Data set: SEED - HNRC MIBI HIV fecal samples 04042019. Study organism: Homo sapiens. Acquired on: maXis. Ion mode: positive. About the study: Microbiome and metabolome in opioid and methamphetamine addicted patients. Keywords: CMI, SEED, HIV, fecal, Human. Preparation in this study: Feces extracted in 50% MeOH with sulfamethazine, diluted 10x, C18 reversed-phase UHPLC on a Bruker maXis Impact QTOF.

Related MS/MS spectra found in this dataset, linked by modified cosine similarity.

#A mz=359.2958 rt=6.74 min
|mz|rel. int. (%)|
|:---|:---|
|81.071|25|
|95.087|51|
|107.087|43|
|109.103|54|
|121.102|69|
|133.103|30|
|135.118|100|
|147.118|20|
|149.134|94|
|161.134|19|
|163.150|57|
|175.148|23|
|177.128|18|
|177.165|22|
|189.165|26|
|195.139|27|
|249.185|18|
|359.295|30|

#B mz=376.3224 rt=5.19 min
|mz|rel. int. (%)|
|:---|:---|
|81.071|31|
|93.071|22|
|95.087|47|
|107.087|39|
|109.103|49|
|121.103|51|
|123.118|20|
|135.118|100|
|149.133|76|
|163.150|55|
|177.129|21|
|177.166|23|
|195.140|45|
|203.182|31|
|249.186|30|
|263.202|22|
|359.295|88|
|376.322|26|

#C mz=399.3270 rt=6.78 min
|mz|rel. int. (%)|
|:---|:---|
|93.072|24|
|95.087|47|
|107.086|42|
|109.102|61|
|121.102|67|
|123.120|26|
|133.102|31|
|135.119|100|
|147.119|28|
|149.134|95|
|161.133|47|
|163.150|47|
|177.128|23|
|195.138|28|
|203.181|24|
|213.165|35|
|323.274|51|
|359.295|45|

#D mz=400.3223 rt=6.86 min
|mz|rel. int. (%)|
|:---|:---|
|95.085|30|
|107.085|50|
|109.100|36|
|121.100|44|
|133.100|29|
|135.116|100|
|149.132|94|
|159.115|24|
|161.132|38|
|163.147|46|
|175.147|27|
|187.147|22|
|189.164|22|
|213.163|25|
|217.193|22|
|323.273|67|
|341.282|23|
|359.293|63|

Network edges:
B - A: 17.027 (+H3N)
D - A: 41.026 (+C2H3N)
C - A: 40.031 (+C3H4)

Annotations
A: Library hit: Lithocholic acid; C24H40O3; [M+H-H2O]+; CC(CCC(=O)O)C1CCC2C3CCC4CC(O)CCC4(C)C3CCC12C.
B: The ion is C24H42NO2+. Class: Steroids and steroid derivatives.
D: Level 4: C26H42NO2+.
C: The ion is C27H43O2+.
